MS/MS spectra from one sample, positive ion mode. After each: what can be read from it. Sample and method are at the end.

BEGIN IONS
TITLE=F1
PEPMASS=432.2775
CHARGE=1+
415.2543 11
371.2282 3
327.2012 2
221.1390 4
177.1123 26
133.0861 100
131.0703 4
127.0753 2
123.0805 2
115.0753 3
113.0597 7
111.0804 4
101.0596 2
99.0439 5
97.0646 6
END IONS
The ion is best explained as C22H42NO5S+. RT = 147 s.
Annotated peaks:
  131.0703: C6H11O3+
  113.0597: C6H9O2+
  99.0439: C5H7O2+
  97.0646: C6H9O+

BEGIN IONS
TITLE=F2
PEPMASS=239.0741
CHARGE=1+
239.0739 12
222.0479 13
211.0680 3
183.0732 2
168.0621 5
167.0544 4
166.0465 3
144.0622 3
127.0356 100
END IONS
C10H8F2N4O, seen as [M+H]+. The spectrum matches Rufinamide, NC(=O)c1cn(Cc2c(F)cccc2F)nn1 (MSI level 2). Belongs to Carboxylic acids and derivatives. RT = 190 s.
Annotated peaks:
  239.0739: precursor
  222.0479: C10H6F2N3O+ (NH3 lost)
  183.0732: C9H9F2N2+ (CN2O lost)
  168.0621: C9H8F2N+ (CHN3O lost)
  166.0465: C9H6F2N+ (CH3N3O lost)
  144.0622: C7H8F2N+ (C3HN3O lost)
  127.0356: C7H5F2+ (piece *Cc1c(F)cccc1F)

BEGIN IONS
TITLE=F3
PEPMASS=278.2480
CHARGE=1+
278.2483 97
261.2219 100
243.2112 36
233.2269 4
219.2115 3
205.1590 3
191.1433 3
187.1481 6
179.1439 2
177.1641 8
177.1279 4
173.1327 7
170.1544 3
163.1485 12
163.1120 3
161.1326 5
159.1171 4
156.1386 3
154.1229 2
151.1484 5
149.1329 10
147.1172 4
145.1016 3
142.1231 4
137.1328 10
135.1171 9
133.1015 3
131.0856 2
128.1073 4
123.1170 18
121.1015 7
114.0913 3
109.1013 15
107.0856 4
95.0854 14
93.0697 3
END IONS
The ion is C18H32NO+. Confidence 0.98. RT = 447 s.
Annotated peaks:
  278.2483: precursor
  261.2219: C18H29O+ (NH3 lost)
  243.2112: C18H27+ (H2O + NH3 lost)
  177.1641: C13H21+ (C5H11NO lost)
  163.1485: C12H19+ (C6H13NO lost)
  161.1326: C12H17+ (C6H15NO lost)
  151.1484: C11H19+ (C7H13NO lost)
  149.1329: C11H17+ (C7H15NO lost)
  147.1172: C11H15+ (C7H17NO lost)
  137.1328: C10H17+ (C8H15NO lost)
  135.1171: C10H15+ (C8H17NO lost)
  128.1073: C7H14NO+ (C11H18 lost)
  123.1170: C9H15+ (C9H17NO lost)
  121.1015: C9H13+ (C9H19NO lost)
  109.1013: C8H13+ (C10H19NO lost)
  95.0854: C7H11+ (C11H21NO lost)

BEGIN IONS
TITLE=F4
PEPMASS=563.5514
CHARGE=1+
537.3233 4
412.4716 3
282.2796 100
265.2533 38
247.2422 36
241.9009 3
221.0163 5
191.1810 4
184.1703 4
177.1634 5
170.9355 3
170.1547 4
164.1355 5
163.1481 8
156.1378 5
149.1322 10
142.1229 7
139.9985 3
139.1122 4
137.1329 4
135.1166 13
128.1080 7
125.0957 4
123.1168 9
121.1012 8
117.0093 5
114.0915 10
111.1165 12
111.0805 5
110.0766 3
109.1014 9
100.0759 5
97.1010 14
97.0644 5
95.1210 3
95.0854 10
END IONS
The ion is C36H71N2O2+. Likely class: Fatty Acyls. Confidence 1.00. RT = 579 s.
Annotated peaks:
  282.2796: C18H36NO+
  265.2533: C18H33O+
  247.2422: C18H31+
  184.1703: C11H22NO+
  177.1634: C13H21+
  170.1547: C10H20NO+
  163.1481: C12H19+
  156.1378: C9H18NO+
  149.1322: C11H17+
  142.1229: C8H16NO+
  137.1329: C10H17+
  135.1166: C10H15+
  128.1080: C7H14NO+
  125.0957: C8H13O+
  123.1168: C9H15+
  121.1012: C9H13+
  114.0915: C6H12NO+
  111.1165: C8H15+
  111.0805: C7H11O+
  109.1014: C8H13+
  100.0759: C5H10NO+
  97.1010: C7H13+
  97.0644: C6H9O+
  95.0854: C7H11+

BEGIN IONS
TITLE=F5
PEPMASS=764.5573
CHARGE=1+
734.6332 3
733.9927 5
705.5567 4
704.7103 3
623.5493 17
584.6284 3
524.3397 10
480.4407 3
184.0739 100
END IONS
ether phosphatidylcholine; PC O-36:6; C44H78NO7P; [M+H]+. Sum composition; the individual chains are not resolved. RT = 1109 s.
Annotated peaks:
  705.5567: C43H78O5P+ (CHNO2 lost)
  184.0739: C5H15NO4P+

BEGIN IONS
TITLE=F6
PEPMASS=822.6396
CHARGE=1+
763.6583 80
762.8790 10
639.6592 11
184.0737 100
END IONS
ether phosphatidylcholine; PC O-40:5; C48H88NO7P; [M+H]+. Sum composition; the individual chains are not resolved. RT = 1306 s.
Annotated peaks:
  184.0737: C5H15NO4P+

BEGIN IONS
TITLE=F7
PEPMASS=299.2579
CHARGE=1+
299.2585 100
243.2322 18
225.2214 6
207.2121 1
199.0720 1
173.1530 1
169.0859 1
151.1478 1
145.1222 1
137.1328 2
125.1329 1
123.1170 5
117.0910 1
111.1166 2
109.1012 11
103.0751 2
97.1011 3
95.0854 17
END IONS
The ion is C18H35O3+. Likely class: Glycerolipids. Confidence 0.99. RT = 1367 s.
Annotated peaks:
  299.2585: precursor
  243.2322: C15H31O2+ (C3H4O lost)
  225.2214: C15H29O+ (C3H6O2 lost)
  173.1530: C10H21O2+ (C8H14O lost)
  151.1478: C11H19+ (C7H16O3 lost)
  137.1328: C10H17+ (C8H18O3 lost)
  125.1329: C9H17+ (C9H18O3 lost)
  123.1170: C9H15+ (C9H20O3 lost)
  117.0910: C6H13O2+ (C12H22O lost)
  111.1166: C8H15+ (C10H20O3 lost)
  109.1012: C8H13+ (C10H22O3 lost)
  103.0751: C5H11O2+ (C13H24O lost)
  97.1011: C7H13+
  95.0854: C7H11+

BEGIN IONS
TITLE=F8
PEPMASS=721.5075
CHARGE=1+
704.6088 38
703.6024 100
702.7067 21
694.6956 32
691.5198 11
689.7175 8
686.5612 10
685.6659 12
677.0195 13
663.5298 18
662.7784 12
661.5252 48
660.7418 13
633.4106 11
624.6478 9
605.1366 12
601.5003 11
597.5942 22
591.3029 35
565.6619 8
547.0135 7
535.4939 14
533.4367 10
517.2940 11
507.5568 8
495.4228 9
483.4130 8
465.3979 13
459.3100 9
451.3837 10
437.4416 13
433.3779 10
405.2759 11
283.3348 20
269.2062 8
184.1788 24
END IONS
Unknown. RT = 1374 s

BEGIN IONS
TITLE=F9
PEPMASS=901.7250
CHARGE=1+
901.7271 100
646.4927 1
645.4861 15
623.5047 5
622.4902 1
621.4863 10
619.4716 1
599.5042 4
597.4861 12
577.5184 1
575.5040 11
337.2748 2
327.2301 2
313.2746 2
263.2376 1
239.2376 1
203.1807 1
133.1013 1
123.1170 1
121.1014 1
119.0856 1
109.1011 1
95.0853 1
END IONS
C57H98NaO6+; most likely C57H98O6 as [M+Na]+. No structure assigned. Likely class: Glycerolipids. Confidence 0.97. RT = 1634 s.
Annotated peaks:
  901.7271: precursor
  645.4861: C41H66NaO4+
  623.5047: C41H67O4+
  599.5042: C39H67O4+
  575.5040: C37H67O4+
  337.2748: C21H37O3+
  327.2301: C20H32NaO2+
  313.2746: C19H37O3+
  263.2376: C18H31O+
  239.2376: C16H31O+
  133.1013: C10H13+
  109.1011: C8H13+
  95.0853: C7H11+

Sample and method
Source: Homo sapiens
Mass spectrometer: LTQ Velos ETD
Clinical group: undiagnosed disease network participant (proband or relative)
Method: LC-MS/MS lipidomics positive mode
Material: blood plasma
Study: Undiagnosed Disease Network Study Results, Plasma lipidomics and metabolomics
